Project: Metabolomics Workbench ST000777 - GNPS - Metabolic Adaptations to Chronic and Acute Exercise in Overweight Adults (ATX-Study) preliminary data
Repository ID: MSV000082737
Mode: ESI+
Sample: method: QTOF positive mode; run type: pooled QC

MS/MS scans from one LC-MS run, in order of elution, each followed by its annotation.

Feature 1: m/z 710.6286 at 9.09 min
183.1744  2,
411.3464  27 C25H47O4+,
437.3615  18 C27H49O4+,
439.3778  31 C27H51O4+,
465.3931  28 C29H53O4+,
467.4081  13 C29H55O4+,
493.4236  100 C31H57O4+,
495.4402  4,
521.4551  45 C33H61O4+,
523.4706  3,
549.4855  7 C35H65O4+,
577.5178  9 C37H69O4+,
710.6262  71 precursor
ID: [M+NH4]+ of TG 40:1, C43H80O6 (rule-based lipid annotation). Only the total of carbons and double bonds is known.

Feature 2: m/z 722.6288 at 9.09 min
423.3457  13 C26H47O4+,
425.3614  14 C26H49O4+,
435.3495  6 C27H47O4+,
449.3596  11,
451.3794  4 C28H51O4+,
465.3953  5 C29H53O4+,
477.3977  5,
505.4277  5 C32H57O4+,
521.4568  15 C33H61O4+,
549.4893  4 C35H65O4+,
575.4992  8,
589.5173  10 C38H69O4+,
603.5347  8 C39H71O4+,
722.6236  100 precursor
ID: triacylglycerol; TG 41:2; C44H80O6; [M+NH4]+. Only the total of carbons and double bonds is known.

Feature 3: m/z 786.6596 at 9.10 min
261.2212  2 C18H29O+,
487.3743  6,
489.3916  29 C31H53O4+,
491.4079  26 C31H55O4+,
515.4095  3 C33H55O4+,
543.4359  1,
569.4540  1 C37H61O4+,
571.4720  3 C37H63O4+,
573.4851  1,
597.4850  19 C39H65O4+,
599.5021  18 C39H67O4+,
751.6240  2 C49H83O5+ (H2O + NH3 lost),
769.6307  17 C49H85O6+ (NH3 lost),
786.6567  100 precursor
ID: Level 3: TG 46:5 | C49H84O6 | [M+NH4]+.

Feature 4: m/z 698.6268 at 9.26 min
397.3301  1 C24H45O4+,
411.3469  6 C25H47O4+,
425.3620  34 C26H49O4+,
439.3776  24 C27H51O4+,
453.3936  28 C28H53O4+,
467.4097  9 C29H55O4+,
481.4250  28 C30H57O4+,
495.4383  8,
509.4572  20 C32H61O4+,
523.4696  15 C33H63O4+,
537.4880  9 C34H65O4+,
551.5043  2 C35H67O4+,
565.5191  4 C36H69O4+,
698.6274  100 precursor
ID: [M+NH4]+ of TG 39:0, C42H80O6 (rule-based lipid annotation).

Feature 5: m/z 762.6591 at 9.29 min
463.3783  30 C29H51O4+,
465.3929  81 C29H53O4+,
467.4087  28 C29H55O4+,
489.3933  70 C31H53O4+,
491.4085  23 C31H55O4+,
517.4247  40 C33H57O4+,
519.4399  12 C33H59O4+,
545.4557  35 C35H61O4+,
547.4720  28 C35H63O4+,
573.4872  24 C37H65O4+,
575.5020  71 C37H67O4+,
601.5184  28 C39H69O4+,
745.6313  21 C47H85O6+ (NH3 lost),
762.6571  100 precursor
ID: Level 3: TG 44:3 | C47H84O6 | [M+NH4]+. Only the total of carbons and double bonds is known.

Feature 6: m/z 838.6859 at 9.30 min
491.4071  3 C31H55O4+,
517.4224  4,
523.4703  11 C33H63O4+,
541.4213  6,
543.4385  7 C35H59O4+,
545.4551  3 C35H61O4+,
551.4999  3,
565.4794  20,
577.5150  9,
593.5114  8 C37H69O5+,
595.4693  3 C39H63O4+,
597.4822  3,
821.6620  10 C53H89O6+ (NH3 lost),
838.6896  100 precursor
ID: triacylglycerol; TG 50:7; C53H88O6; [M+NH4]+. Sum composition; the individual chains are not resolved.

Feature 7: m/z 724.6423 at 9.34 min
425.3615  20 C26H49O4+,
437.3619  7 C27H49O4+,
451.3783  30 C28H51O4+,
465.3942  15 C29H53O4+,
479.4084  13 C30H55O4+,
507.4394  11 C32H59O4+,
509.4560  7 C32H61O4+,
523.4705  6 C33H63O4+,
535.4705  7 C34H63O4+,
537.4872  8 C34H65O4+,
549.4880  8 C35H65O4+,
563.5002  11,
577.5178  12 C37H69O4+,
724.6436  100 precursor
ID: Lipid: TG 41:1 (C44H82O6, [M+NH4]+).

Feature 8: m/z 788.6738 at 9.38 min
489.3930  32 C31H53O4+,
491.4084  54 C31H55O4+,
493.4241  39 C31H57O4+,
515.4086  16 C33H55O4+,
517.4244  20 C33H57O4+,
543.4382  9 C35H59O4+,
545.4542  9 C35H61O4+,
571.4708  17 C37H63O4+,
573.4864  20 C37H65O4+,
575.5010  9 C37H67O4+,
599.5015  34 C39H67O4+,
601.5173  27 C39H69O4+,
771.6478  30 C49H87O6+ (NH3 lost),
788.6718  100 precursor
ID: Lipid: TG 46:4 (C49H86O6, [M+NH4]+).

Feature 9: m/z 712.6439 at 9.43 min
183.1742  3,
211.2051  3,
239.2366  2,
411.3458  3,
439.3758  86,
467.4072  78 C29H55O4+,
495.4382  100,
523.4697  60 C33H63O4+,
551.5012  8 C35H67O4+,
712.6398  46 precursor
ID: [M+NH4]+ of TG 40:0, C43H82O6 (rule-based lipid annotation).

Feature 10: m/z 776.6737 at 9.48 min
477.3936  6 C30H53O4+,
479.4079  20 C30H55O4+,
481.4244  9 C30H57O4+,
489.3927  4 C31H53O4+,
503.4083  12 C32H55O4+,
505.4234  4 C32H57O4+,
517.4233  10 C33H57O4+,
519.4396  6 C33H59O4+,
559.4653  10,
561.4850  7 C36H65O4+,
575.5016  18 C37H67O4+,
589.5182  5 C38H69O4+,
759.6477  5 C48H87O6+ (NH3 lost),
776.6744  100 precursor
ID: [M+NH4]+ of TG 45:3, C48H86O6 (rule-based lipid annotation). Only the total of carbons and double bonds is known.

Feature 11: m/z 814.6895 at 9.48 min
493.4236  6 C31H57O4+,
515.4053  6,
517.4233  21 C33H57O4+,
519.4390  24 C33H59O4+,
521.4556  6 C33H61O4+,
543.4360  5,
547.4708  3 C35H63O4+,
569.4528  4,
571.4717  3 C37H63O4+,
597.4860  21 C39H65O4+,
599.5001  10,
779.6500  3,
797.6627  18 C51H89O6+ (NH3 lost),
814.6882  100 precursor
ID: triacylglycerol; TG 48:5; C51H88O6; [M+NH4]+.

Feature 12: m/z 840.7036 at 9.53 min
493.4242  2 C31H57O4+,
519.4395  10 C33H59O4+,
543.4399  13 C35H59O4+,
545.4565  29 C35H61O4+,
547.4717  7 C35H63O4+,
569.4561  7 C37H61O4+,
573.4855  3 C37H65O4+,
595.4711  13 C39H63O4+,
597.4862  9 C39H65O4+,
599.5021  5 C39H67O4+,
623.5028  4 C41H67O4+,
805.6675  3 C53H89O5+ (H2O + NH3 lost),
823.6771  20 C53H91O6+ (NH3 lost),
840.7036  100 precursor
ID: triacylglycerol; TG 50:6; C53H90O6; [M+NH4]+. Only the total of carbons and double bonds is known.

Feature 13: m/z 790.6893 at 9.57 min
263.2377  7 C18H31O+,
491.4081  72 C31H55O4+,
493.4229  100 C31H57O4+,
495.4390  6 C31H59O4+,
517.4243  24 C33H57O4+,
519.4388  76 C33H59O4+,
545.4551  41 C35H61O4+,
547.4705  46 C35H63O4+,
573.4856  75 C37H65O4+,
575.5018  33 C37H67O4+,
601.5168  70 C39H69O4+,
603.5325  10 C39H71O4+,
773.6631  27 C49H89O6+ (NH3 lost),
790.6875  73 precursor
ID: [M+NH4]+ of TG 46:3, C49H88O6 (rule-based lipid annotation).

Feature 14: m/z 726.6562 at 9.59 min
239.2367  1,
425.3600  2,
439.3782  9 C27H51O4+,
453.3928  42 C28H53O4+,
467.4090  32 C29H55O4+,
481.4248  33 C30H57O4+,
495.4407  9 C31H59O4+,
509.4559  37 C32H61O4+,
523.4707  14 C33H63O4+,
537.4846  22,
551.5031  6 C35H67O4+,
565.5236  3,
726.6591  100 precursor
ID: [M+NH4]+ of TG 41:0, C44H84O6 (rule-based lipid annotation). Only the total of carbons and double bonds is known.

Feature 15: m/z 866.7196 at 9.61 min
519.4402  4 C33H59O4+,
545.4546  9 C35H61O4+,
547.4710  4 C35H63O4+,
551.5012  4 C35H67O4+,
569.4543  12 C37H61O4+,
571.4698  15 C37H63O4+,
573.4865  6 C37H65O4+,
593.5113  7 C37H69O5+,
595.4703  9 C39H63O4+,
597.4847  4,
599.5010  4 C39H67O4+,
623.4991  3,
849.6921  16,
866.7200  100 precursor
ID: Lipid: TG 52:7 (C55H92O6, [M+NH4]+).

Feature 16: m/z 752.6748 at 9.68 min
453.3933  17 C28H53O4+,
465.3913  7,
467.4088  5 C29H55O4+,
479.4079  28 C30H55O4+,
481.4254  5 C30H57O4+,
493.4236  12 C31H57O4+,
495.4388  9 C31H59O4+,
507.4384  12 C32H59O4+,
535.4714  11 C34H63O4+,
537.4863  8 C34H65O4+,
551.5035  6 C35H67O4+,
563.5017  8 C36H67O4+,
577.5152  11,
752.6741  100 precursor
ID: [M+NH4]+ of TG 43:1, C46H86O6 (rule-based lipid annotation).

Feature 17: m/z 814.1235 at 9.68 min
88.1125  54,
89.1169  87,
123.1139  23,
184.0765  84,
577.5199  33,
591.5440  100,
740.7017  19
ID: No annotation.

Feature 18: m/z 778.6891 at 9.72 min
479.4081  14 C30H55O4+,
481.4245  24 C30H57O4+,
491.4077  7 C31H55O4+,
505.4243  20 C32H57O4+,
507.4395  5 C32H59O4+,
519.4387  16 C33H59O4+,
521.4542  9 C33H61O4+,
533.4547  7 C34H61O4+,
561.4866  16 C36H65O4+,
563.5011  7 C36H67O4+,
575.5018  11 C37H67O4+,
577.5163  12 C37H69O4+,
589.5170  7 C38H69O4+,
778.6894  100 precursor
ID: Lipid: TG 45:2 (C48H88O6, [M+NH4]+). Sum composition; the individual chains are not resolved.

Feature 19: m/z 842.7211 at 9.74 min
261.2215  9 C18H29O+,
519.4384  5 C33H59O4+,
521.4552  7 C33H61O4+,
543.4394  19 C35H59O4+,
545.4541  77 C35H61O4+,
547.4696  86 C35H63O4+,
571.4701  34 C37H63O4+,
573.4857  10 C37H65O4+,
597.4851  74 C39H65O4+,
599.5010  27 C39H67O4+,
625.5173  6 C41H69O4+,
807.6827  11 C53H91O5+ (H2O + NH3 lost),
825.6927  62 C53H93O6+ (NH3 lost),
842.7177  100 precursor
ID: Lipid: TG 50:5 (C53H92O6, [M+NH4]+).

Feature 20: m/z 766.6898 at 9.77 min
183.1748  3,
211.2062  3,
265.2526  5 C18H33O+,
465.3923  4,
467.4071  86,
493.4225  91,
495.4381  53,
521.4532  91,
523.4705  29 C33H63O4+,
549.4844  100,
577.5156  73,
749.6626  6 C47H89O6+ (NH3 lost),
764.2408  3,
766.6870  48 precursor
ID: [M+NH4]+ of TG 44:1, C47H88O6 (rule-based lipid annotation).

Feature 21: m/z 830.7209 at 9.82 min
531.4349  7,
533.4534  17,
535.4694  21,
545.4538  6 C35H61O4+,
547.4697  4 C35H63O4+,
557.4521  4,
559.4683  12,
571.4708  11 C37H63O4+,
573.4846  10,
585.4836  6,
599.4977  8,
601.5165  3 C39H69O4+,
813.6942  14 C52H93O6+ (NH3 lost),
830.7180  100 precursor
ID: [M+NH4]+ of TG 49:4, C52H92O6 (rule-based lipid annotation).

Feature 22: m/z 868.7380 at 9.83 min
521.4503  5,
547.4702  28 C35H63O4+,
569.4547  8 C37H61O4+,
571.4698  23 C37H63O4+,
573.4856  47 C37H65O4+,
575.5012  14 C37H67O4+,
595.4705  24 C39H63O4+,
597.4861  21 C39H65O4+,
599.5009  6 C39H67O4+,
601.5169  4 C39H69O4+,
623.5012  5 C41H67O4+,
833.6976  5 C55H93O5+ (H2O + NH3 lost),
851.7090  35 C55H95O6+ (NH3 lost),
868.7332  100 precursor
ID: Level 3: TG 52:6 | C55H94O6 | [M+NH4]+. Only the total of carbons and double bonds is known.

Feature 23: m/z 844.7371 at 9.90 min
263.2371  9 C18H31O+,
337.2737  4,
545.4531  50,
547.4685  100,
549.4872  25 C35H65O4+,
571.4703  13 C37H63O4+,
573.4838  72,
575.5002  6,
599.4991  68,
601.5146  43,
809.6983  10 C53H93O5+ (H2O + NH3 lost),
827.7070  65,
842.0427  4,
844.7336  62 precursor
ID: [M+NH4]+ of TG 50:4, C53H94O6 (rule-based lipid annotation). Sum composition; the individual chains are not resolved.

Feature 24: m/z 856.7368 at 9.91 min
535.4705  5 C34H63O4+,
557.4540  4 C36H61O4+,
559.4700  18 C36H63O4+,
561.4861  16 C36H65O4+,
563.5003  2,
571.4741  2 C37H63O4+,
575.5021  3 C37H67O4+,
583.4714  2 C38H63O4+,
585.4822  2,
597.4860  11 C39H65O4+,
599.5000  15,
601.5160  4,
839.7057  13,
856.7368  100 precursor
ID: Lipid: TG 51:5 (C54H94O6, [M+NH4]+).

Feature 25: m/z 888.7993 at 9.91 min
88.1137  29,
575.5015  4 C37H67O4+,
577.5164  65 C37H69O4+,
589.4811  2,
601.5219  2,
603.5303  3,
615.4939  3,
871.7303  13,
888.7875  100
ID: C56H106NO6+; most likely C56H102O6 as [M+NH4]+. No structure assigned.

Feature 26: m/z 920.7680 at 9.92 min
337.2723  3 C21H37O3+,
573.4845  6,
597.4844  6,
599.5017  29 C39H67O4+,
601.5162  5 C39H69O4+,
605.5447  4,
619.5278  6 C39H71O5+,
621.5413  3,
623.5006  23 C41H67O4+,
625.5159  8,
647.5571  3,
649.5164  5 C43H69O4+,
903.7397  21 C59H99O6+ (NH3 lost),
920.7665  100 precursor
ID: triacylglycerol; TG 56:8; C59H98O6; [M+NH4]+. Only the total of carbons and double bonds is known.

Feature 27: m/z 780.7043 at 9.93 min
481.4232  27 C30H57O4+,
493.4233  9 C31H57O4+,
495.4404  9 C31H59O4+,
507.4395  33 C32H59O4+,
509.4542  13 C32H61O4+,
521.4556  31 C33H61O4+,
523.4720  4 C33H63O4+,
535.4708  22 C34H63O4+,
537.4854  7 C34H65O4+,
549.4838  8,
563.5016  26 C36H67O4+,
577.5176  11 C37H69O4+,
591.5323  7 C38H71O4+,
780.7053  100 precursor
ID: Level 3: TG 45:1 | C48H90O6 | [M+NH4]+. Sum composition; the individual chains are not resolved.

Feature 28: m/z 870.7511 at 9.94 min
261.2214  6 C18H29O+,
263.2372  8 C18H31O+,
311.2582  5 C19H35O3+,
337.2733  5 C21H37O3+,
571.4697  34 C37H63O4+,
573.4841  100,
575.4993  42,
597.4856  26 C39H65O4+,
599.4991  81,
601.5135  7,
835.7144  13 C55H95O5+ (H2O + NH3 lost),
853.7225  75,
867.9713  4,
870.7488  71 precursor
ID: triacylglycerol; TG 52:5; C55H96O6; [M+NH4]+. Only the total of carbons and double bonds is known.

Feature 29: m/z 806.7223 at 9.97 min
507.4393  26 C32H59O4+,
509.4545  56 C32H61O4+,
519.4384  10 C33H59O4+,
521.4550  14 C33H61O4+,
533.4553  29 C34H61O4+,
535.4703  18 C34H63O4+,
547.4703  48 C35H63O4+,
549.4866  8 C35H65O4+,
561.4865  39 C36H65O4+,
563.4998  10,
575.5018  16 C37H67O4+,
589.5161  16,
603.5342  4 C39H71O4+,
806.7198  100 precursor
ID: Level 3: TG 47:2 | C50H92O6 | [M+NH4]+.

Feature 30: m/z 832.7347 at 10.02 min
533.4548  16 C34H61O4+,
535.4705  46 C34H63O4+,
537.4847  10,
545.4547  4 C35H61O4+,
547.4708  15 C35H63O4+,
559.4718  18 C36H63O4+,
561.4852  27 C36H65O4+,
573.4858  31 C37H65O4+,
575.5018  12 C37H67O4+,
587.5015  14 C38H67O4+,
589.5176  4 C38H69O4+,
601.5175  9 C39H69O4+,
815.7087  10 C52H95O6+ (NH3 lost),
832.7346  100 precursor
ID: triacylglycerol; TG 49:3; C52H94O6; [M+NH4]+. Sum composition; the individual chains are not resolved.
